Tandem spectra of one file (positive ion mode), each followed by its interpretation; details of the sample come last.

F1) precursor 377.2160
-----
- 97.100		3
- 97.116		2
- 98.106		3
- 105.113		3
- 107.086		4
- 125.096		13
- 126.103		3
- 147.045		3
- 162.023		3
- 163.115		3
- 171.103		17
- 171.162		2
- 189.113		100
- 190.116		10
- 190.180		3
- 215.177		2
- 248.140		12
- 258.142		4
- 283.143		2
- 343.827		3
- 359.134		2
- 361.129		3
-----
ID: Composition C18H33O8+; not identified further. Likely class: Fatty Acyls. Elutes at 187 s.
Annotated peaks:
189.113 C9H17O4+
171.103 C9H15O3+
125.096 C8H13O+

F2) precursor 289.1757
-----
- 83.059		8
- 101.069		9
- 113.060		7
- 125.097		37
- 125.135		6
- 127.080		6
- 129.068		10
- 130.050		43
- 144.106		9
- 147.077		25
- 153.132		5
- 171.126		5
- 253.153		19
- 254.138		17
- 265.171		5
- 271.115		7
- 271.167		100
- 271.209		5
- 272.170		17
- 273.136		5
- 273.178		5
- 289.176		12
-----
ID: Likely formula C13H24N2O5 ([M+H]+, ion C13H25N2O5+). Likely class: Carboxylic acids and derivatives. Elutes at 154 s.
Possible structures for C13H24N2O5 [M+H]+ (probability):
5-amino-2-(3-hydroxyoctanoylamino)-5-oxopentanoic acid, CCCCCC(O)CC(=O)NC(CCC(N)=O)C(=O)O (in silico): 0.17
CCCCC(C)(O)CC(=O)NC(CCC(N)=O)C(=O)O: 0.06
not listed: 0.77
Annotated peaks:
289.176 precursor
271.167 C13H23N2O4+ (loss of H2O)
254.138 C13H20NO4+ (loss of H2O + NH3)
253.153 C13H21N2O3+ (loss of 2 H2O)
147.077 C5H11N2O3+
130.050 C5H8NO3+
125.097 C8H13O+
113.060 C6H9O2+
101.069 C4H9N2O+
83.059 C4H7N2+

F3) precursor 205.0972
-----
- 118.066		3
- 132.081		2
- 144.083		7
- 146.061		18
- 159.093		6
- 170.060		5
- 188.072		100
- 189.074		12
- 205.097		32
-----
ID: Tryptophan, C11H12N2O2, [M+H]+, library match (level 2). SMILES NC(Cc1c[nH]c2ccccc12)C(=O)O Alternative with the same formula: O=C(O)CNCc1c[nH]c2ccccc12. Compound class: Organoheterocyclic compounds / Indoles and derivatives. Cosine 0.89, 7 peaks. Elutes at 66 s.
Annotated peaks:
205.097 precursor
188.072 C11H10NO2+ (loss of NH3)
170.060 C11H8NO+ (loss of H2O + NH3)
159.093 C10H11N2+ (loss of CH2O2)
146.061 C9H8NO+ (loss of C2H5NO)
132.081 C9H10N+ (loss of C2H3NO2)
118.066 C8H8N+ (loss of C3H5NO2)

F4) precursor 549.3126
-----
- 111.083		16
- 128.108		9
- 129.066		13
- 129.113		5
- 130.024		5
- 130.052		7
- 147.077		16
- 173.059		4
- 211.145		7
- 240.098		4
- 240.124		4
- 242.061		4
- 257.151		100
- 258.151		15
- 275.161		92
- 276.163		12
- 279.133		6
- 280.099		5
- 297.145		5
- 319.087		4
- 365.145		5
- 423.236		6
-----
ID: Composition C24H45N4O10+; not identified further. Likely class: Carboxylic acids and derivatives. Elutes at 121 s.
Annotated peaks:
365.145 C15H25O10+
319.087 C10H15N4O8+
297.145 C14H21N2O5+
280.099 C17H14NO3+
258.151 C16H20NO2+
240.124 C12H18NO4+
240.098 C10H14N3O4+
211.145 C11H19N2O2+
173.059 C11H9O2+
147.077 C5H11N2O3+
130.052 C5H8NO3+
130.024 C3H4N3O3+
129.066 C5H9N2O2+
128.108 C7H14NO+

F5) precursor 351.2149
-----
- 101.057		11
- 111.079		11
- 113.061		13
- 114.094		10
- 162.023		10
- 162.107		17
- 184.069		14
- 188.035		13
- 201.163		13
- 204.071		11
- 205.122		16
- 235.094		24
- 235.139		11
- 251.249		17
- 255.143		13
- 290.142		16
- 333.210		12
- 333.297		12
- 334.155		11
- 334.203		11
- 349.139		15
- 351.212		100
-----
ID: No annotation. Elutes at 204 s.

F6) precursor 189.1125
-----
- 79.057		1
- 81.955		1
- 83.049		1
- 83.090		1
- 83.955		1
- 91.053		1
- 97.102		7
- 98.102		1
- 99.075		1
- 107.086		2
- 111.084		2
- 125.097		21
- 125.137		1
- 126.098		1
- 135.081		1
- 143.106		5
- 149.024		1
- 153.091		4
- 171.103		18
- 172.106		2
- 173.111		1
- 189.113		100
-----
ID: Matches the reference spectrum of Azelaic acid. Formula C9H16O4, ion [M+H]+, structure O=C(O)CCCCCCCC(=O)O. (Lipids and lipid-like molecules / Fatty Acyls). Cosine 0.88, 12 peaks. Elutes at 186 s.
Annotated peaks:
189.113 precursor
171.103 C9H15O3+ (loss of H2O)
153.091 C9H13O2+ (loss of 2 H2O)
143.106 C8H15O2+ (loss of CH2O2)
135.081 C9H11O+ (loss of 3 H2O)
125.097 C8H13O+ (loss of CH2O2 + H2O)
107.086 C8H11+ (loss of CH6O4)
97.102 C7H13+ (loss of C2H4O4)

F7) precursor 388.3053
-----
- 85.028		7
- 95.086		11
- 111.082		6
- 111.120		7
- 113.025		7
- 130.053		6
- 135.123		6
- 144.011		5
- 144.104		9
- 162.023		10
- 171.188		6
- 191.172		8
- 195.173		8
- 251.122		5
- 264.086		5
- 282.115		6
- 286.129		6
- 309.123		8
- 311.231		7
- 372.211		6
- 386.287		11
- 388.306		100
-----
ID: CAR 14:0;O, C21H41NO5, [M+H]+; acylcarnitine by its class-specific fragments. Elutes at 268 s.
Annotated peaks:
388.306 precursor
195.173 C13H23O+
144.104 C7H14NO2+
113.025 C5H5O3+
111.082 C7H11O+
95.086 C7H11+
85.028 C4H5O2+

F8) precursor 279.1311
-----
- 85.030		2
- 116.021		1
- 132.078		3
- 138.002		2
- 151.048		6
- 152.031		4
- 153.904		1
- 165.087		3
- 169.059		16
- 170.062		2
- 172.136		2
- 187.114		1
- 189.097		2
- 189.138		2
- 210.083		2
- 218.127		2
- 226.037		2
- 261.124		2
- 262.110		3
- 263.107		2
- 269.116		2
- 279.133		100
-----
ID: Likely formula C12H20N2O4 ([M+Na]+, ion C12H20N2NaO4+). Likely class: Carboxylic acids and derivatives. This ion alone may not settle the call. Elutes at 168 s.
Annotated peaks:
279.133 precursor
152.031 C5H7NNaO3+
151.048 C5H8N2NaO2+
132.078 C7H11NNa+
85.030 C4H5O2+

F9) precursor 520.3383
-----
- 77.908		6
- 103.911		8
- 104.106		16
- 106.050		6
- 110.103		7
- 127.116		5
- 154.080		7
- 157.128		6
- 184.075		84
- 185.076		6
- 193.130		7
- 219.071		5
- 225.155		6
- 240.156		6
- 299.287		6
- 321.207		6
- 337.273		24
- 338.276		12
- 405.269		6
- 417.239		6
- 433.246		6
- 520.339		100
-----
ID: Fragments are those of a lysophosphatidylcholine. Mass fits LPC 18:2, C26H50NO7P, as [M+H]+. Elutes at 341 s.
Annotated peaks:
520.339 precursor
417.239 C21H38O6P+
337.273 C21H37O3+
106.050 C3H8NO3+
104.106 C5H14NO+

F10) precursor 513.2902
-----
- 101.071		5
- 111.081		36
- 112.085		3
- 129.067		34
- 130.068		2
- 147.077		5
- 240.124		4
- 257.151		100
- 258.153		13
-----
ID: Composition C24H41N4O8+; not identified further. Likely class: Carboxylic acids and derivatives. Elutes at 168 s.
Annotated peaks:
147.077 C5H11N2O3+
129.067 C5H9N2O2+
111.081 C7H11O+
101.071 C4H9N2O+

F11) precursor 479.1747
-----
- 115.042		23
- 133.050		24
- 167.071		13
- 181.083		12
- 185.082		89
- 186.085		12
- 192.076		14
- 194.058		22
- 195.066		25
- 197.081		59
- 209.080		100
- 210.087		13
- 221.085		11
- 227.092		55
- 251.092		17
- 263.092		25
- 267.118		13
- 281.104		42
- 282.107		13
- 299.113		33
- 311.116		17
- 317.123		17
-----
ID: Tentative: Kelampayoside A (C20H30O13, [M+H]+), OCC1(O)COC(OCC2OC(Oc3cc(OC)c(OC)c(OC)c3)C(O)C(O)C2O)C1O, or a close isomer. Ambiguous: 2-[(3,4,5-trihydroxyoxan-2-yl)oxymethyl]-6-(3,4,5-trimethoxyphenoxy)oxane-3,4,5-triol (COc1cc(OC2OC(COC3OCC(O)C(O)C3O)C(O)C(O)C2O)cc(OC)c1OC) fits too. Compound class: Organooxygen compounds. Elutes at 137 s.
Annotated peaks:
311.116 C15H19O7+
299.113 C14H19O7+
281.104 C14H17O6+
263.092 C14H15O5+
251.092 C13H15O5+
227.092 C11H15O5+
209.080 C11H13O4+
197.081 C10H13O4+
195.066 C10H11O4+
185.082 C9H13O4+
167.071 C9H11O3+
133.050 C5H9O4+

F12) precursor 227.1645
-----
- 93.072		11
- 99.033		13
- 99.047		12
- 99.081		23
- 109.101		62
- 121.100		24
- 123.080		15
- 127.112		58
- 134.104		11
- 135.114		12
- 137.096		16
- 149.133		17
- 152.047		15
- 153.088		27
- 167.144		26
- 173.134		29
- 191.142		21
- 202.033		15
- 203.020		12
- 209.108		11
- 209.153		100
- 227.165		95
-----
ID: Composition C13H23O3+; not identified further. Elutes at 178 s.
Annotated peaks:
227.165 precursor
209.153 C13H21O2+ (loss of H2O)
191.142 C13H19O+ (loss of 2 H2O)
173.134 C13H17+ (loss of 3 H2O)
167.144 C11H19O+ (loss of C2H4O2)
149.133 C11H17+ (loss of C2H6O3)
137.096 C9H13O+ (loss of C4H10O2)
127.112 C8H15O+
123.080 C8H11O+
121.100 C9H13+
109.101 C8H13+
99.081 C6H11O+
93.072 C7H9+

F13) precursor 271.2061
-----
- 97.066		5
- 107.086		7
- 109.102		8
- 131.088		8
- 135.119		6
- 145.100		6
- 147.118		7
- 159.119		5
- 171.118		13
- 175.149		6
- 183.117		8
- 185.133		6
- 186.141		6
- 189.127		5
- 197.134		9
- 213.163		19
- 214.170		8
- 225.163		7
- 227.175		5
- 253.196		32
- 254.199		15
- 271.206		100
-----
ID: Composition C19H27O+; not identified further. Likely class: Steroids and steroid derivatives. Elutes at 240 s.
Annotated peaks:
271.206 precursor
253.196 C19H25+ (loss of H2O)
225.163 C17H21+ (loss of C2H6O)
213.163 C16H21+ (loss of C3H6O)
197.134 C15H17+ (loss of C4H10O)
189.127 C13H17O+ (loss of C6H10)
185.133 C14H17+ (loss of C5H10O)
183.117 C14H15+ (loss of C5H12O)
175.149 C13H19+ (loss of C6H8O)
171.118 C13H15+
147.118 C11H15+
145.100 C11H13+
109.102 C8H13+
107.086 C8H11+
97.066 C6H9O+

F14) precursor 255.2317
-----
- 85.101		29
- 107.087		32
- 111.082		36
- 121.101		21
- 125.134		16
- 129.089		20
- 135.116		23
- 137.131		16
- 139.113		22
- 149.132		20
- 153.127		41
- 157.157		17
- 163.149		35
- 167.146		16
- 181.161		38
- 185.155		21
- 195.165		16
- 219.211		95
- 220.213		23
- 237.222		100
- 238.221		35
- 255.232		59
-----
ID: Composition C16H31O2+; not identified further. Elutes at 430 s.
Annotated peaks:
255.232 precursor
237.222 C16H29O+ (loss of H2O)
219.211 C16H27+ (loss of 2 H2O)
185.155 C11H21O2+ (loss of C5H10)
157.157 C10H21O+ (loss of C6H10O)
153.127 C10H17O+
139.113 C9H15O+
137.131 C10H17+
135.116 C10H15+
129.089 C7H13O2+
125.134 C9H17+
121.101 C9H13+
111.082 C7H11O+
107.087 C8H11+
85.101 C6H13+

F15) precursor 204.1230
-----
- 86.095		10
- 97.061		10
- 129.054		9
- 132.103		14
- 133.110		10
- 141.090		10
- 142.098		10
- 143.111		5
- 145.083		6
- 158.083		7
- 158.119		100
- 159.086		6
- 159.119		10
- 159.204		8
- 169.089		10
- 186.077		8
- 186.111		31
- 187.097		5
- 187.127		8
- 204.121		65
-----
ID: Composition C9H18NO4+; not identified further. Likely class: Carboxylic acids and derivatives. Elutes at 158 s.
Annotated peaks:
204.121 precursor
187.097 C9H15O4+ (loss of NH3)
186.111 C9H16NO3+ (loss of H2O)
158.119 C8H16NO2+ (loss of CH2O2)
158.083 C7H12NO3+ (loss of C2H6O)
141.090 C8H13O2+ (loss of CH5NO2)
132.103 C6H14NO2+ (loss of C3H4O2)
129.054 C6H9O3+ (loss of C3H9NO)
86.095 C5H12N+

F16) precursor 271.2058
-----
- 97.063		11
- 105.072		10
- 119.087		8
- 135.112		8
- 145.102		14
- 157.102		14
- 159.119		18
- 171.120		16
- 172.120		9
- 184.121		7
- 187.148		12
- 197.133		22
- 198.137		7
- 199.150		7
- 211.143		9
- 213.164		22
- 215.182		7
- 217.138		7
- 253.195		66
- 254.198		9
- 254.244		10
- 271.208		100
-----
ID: Composition C19H27O+; not identified further. Elutes at 288 s.
Annotated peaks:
271.208 precursor
253.195 C19H25+ (loss of H2O)
213.164 C16H21+ (loss of C3H6O)
199.150 C15H19+ (loss of C4H8O)
197.133 C15H17+ (loss of C4H10O)
187.148 C14H19+ (loss of C5H8O)
157.102 C12H13+
145.102 C11H13+
119.087 C9H11+

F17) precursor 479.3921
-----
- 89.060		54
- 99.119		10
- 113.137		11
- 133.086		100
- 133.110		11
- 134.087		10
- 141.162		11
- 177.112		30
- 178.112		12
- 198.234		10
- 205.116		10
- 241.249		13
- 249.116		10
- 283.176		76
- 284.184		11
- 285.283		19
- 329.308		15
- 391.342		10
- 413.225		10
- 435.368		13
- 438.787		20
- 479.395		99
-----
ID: Composition C26H55O7+; not identified further. Likely class: Organooxygen compounds. Possibly formed in the source. Elutes at 440 s.
Annotated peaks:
479.395 precursor
435.368 C24H51O6+ (loss of C2H4O)
391.342 C22H47O5+ (loss of C4H8O2)
329.308 C20H41O3+
283.176 C12H27O7+

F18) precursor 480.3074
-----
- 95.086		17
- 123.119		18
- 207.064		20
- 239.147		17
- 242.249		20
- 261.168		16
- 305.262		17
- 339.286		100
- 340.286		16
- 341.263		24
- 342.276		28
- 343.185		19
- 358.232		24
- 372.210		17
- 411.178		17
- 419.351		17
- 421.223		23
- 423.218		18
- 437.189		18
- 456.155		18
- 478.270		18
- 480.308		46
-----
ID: Lipid: LPE 18:1 (C23H46NO7P, [M+H]+). Double-bond position and branching are not determined. Elutes at 359 s.
Annotated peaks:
480.308 precursor
358.232 C15H37NO6P+
343.185 C14H32O7P+
339.286 C21H39O3+
242.249 C15H32NO+
207.064 C11H11O4+
95.086 C7H11+

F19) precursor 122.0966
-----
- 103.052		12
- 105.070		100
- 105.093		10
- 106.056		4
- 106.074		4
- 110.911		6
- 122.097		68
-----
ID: Composition C8H12N+; not identified further. Likely class: Benzene and substituted derivatives. Elutes at 52 s.
Annotated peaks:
122.097 precursor
105.070 C8H9+ (loss of NH3)

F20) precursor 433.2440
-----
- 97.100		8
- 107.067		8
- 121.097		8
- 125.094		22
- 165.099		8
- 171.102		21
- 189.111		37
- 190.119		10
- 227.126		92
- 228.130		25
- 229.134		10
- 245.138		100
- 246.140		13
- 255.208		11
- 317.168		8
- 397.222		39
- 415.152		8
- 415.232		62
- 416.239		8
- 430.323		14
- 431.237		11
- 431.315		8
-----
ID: Tentative composition C21H37O9+. Elutes at 258 s.
Annotated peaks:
415.232 C21H35O8+ (loss of H2O)
397.222 C21H33O7+ (loss of 2 H2O)
255.208 C19H27+
245.138 C12H21O5+
227.126 C12H19O4+
189.111 C9H17O4+
171.102 C9H15O3+
125.094 C8H13O+
97.100 C7H13+

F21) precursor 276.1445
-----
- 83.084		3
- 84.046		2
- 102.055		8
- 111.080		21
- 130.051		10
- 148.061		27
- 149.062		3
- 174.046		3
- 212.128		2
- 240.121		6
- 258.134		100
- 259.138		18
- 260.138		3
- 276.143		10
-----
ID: Likely formula C12H21NO6 ([M+H]+, ion C12H22NO6+). Likely class: Carboxylic acids and derivatives. Elutes at 139 s.
Possible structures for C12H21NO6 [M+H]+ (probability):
CCCC(O)CCC(=O)NC(CCC(=O)O)C(=O)O (in silico): 0.08
2-(3-hydroxyheptanoylamino)pentanedioic acid, CCCCC(O)CC(=O)NC(CCC(=O)O)C(=O)O (in silico): 0.08
not listed: 0.84
Annotated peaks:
276.143 precursor
258.134 C12H20NO5+ (loss of H2O)
240.121 C12H18NO4+ (loss of 2 H2O)
148.061 C5H10NO4+
130.051 C5H8NO3+
111.080 C7H11O+
102.055 C4H8NO2+

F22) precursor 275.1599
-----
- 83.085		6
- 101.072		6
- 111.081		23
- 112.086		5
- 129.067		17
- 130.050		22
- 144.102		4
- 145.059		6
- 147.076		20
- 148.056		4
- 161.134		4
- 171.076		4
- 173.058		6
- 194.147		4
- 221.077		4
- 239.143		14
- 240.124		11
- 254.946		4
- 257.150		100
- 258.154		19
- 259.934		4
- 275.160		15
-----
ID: Composition C12H23N2O5+; not identified further. Likely class: Carboxylic acids and derivatives. Elutes at 113 s.
Annotated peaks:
275.160 precursor
257.150 C12H21N2O4+ (loss of H2O)
240.124 C12H18NO4+ (loss of H2O + NH3)
171.076 C7H11N2O3+
147.076 C5H11N2O3+
145.059 C5H9N2O3+
130.050 C5H8NO3+
129.067 C5H9N2O2+
111.081 C7H11O+
101.072 C4H9N2O+
83.085 C6H11+

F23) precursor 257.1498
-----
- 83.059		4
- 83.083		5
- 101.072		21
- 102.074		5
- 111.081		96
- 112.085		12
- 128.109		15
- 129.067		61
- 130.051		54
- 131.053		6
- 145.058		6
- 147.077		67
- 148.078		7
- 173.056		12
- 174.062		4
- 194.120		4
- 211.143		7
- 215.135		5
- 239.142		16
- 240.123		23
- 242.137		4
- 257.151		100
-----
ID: Composition C12H21N2O4+; not identified further. Likely class: Carboxylic acids and derivatives. Elutes at 116 s.
Annotated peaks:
257.151 precursor
240.123 C12H18NO4+ (loss of NH3)
211.143 C11H19N2O2+ (loss of CH2O2)
194.120 C11H16NO2+ (loss of CH5NO2)
173.056 C6H9N2O4+ (loss of C6H12)
147.077 C5H11N2O3+
130.051 C5H8NO3+
129.067 C5H9N2O2+
128.109 C7H14NO+
111.081 C7H11O+
101.072 C4H9N2O+
83.059 C4H7N2+

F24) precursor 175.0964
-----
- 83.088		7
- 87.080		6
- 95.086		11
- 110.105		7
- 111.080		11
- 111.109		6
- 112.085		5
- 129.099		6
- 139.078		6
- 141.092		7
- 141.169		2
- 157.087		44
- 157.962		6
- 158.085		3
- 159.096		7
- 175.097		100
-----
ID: Likely formula C8H14O4 ([M+H]+, ion C8H15O4+). Elutes at 159 s.
Possible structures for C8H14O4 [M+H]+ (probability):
Suberic acid, O=C(O)CCCCCCC(=O)O: 0.25
3-hydroxy-5-(1-hydroxyethyl)-4,4-dimethyloxolan-2-one, CC(O)C1OC(=O)C(O)C1(C)C: 0.04
not listed: 0.71
Annotated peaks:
175.097 precursor
157.087 C8H13O3+ (loss of H2O)
111.080 C7H11O+ (loss of CH2O2 + H2O)
95.086 C7H11+ (loss of CH4O4)
87.080 C5H11O+ (loss of C3H4O3)

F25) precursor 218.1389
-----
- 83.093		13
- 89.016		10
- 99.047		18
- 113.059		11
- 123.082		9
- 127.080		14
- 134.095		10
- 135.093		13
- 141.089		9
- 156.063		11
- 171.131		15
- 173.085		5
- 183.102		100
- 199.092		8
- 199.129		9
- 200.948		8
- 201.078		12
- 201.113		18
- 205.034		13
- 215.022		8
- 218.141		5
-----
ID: Composition C10H20NO4+; not identified further. Elutes at 123 s.
Annotated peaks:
218.141 precursor
201.113 C10H17O4+ (loss of NH3)
183.102 C10H15O3+ (loss of H2O + NH3)
134.095 C9H12N+ (loss of CH8O4)
123.082 C8H11O+ (loss of C2H9NO3)
113.059 C6H9O2+

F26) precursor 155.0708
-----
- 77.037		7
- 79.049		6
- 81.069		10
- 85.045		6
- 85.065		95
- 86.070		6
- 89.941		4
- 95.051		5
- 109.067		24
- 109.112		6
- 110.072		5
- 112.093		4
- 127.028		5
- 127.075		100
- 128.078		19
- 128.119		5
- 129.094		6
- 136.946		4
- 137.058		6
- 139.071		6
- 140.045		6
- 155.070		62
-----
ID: Composition C8H11O3+; not identified further. Elutes at 173 s.
Annotated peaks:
155.070 precursor
137.058 C8H9O2+ (loss of H2O)
127.075 C7H11O2+ (loss of CO)
109.067 C7H9O+ (loss of CH2O2)
95.051 C6H7O+ (loss of C2H4O2)
85.065 C5H9O+ (loss of C3H2O2)
81.069 C6H9+ (loss of C2H2O3)
77.037 C6H5+ (loss of C2H6O3)

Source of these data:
Organism: Homo sapiens
Mass spectrometer: maXis
Clinical group: healthy
Material: skin swab, armpit
Method: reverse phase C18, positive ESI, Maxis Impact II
Time: Week 9
Title: Lululemon clothes study
Keywords: clothes, beauty
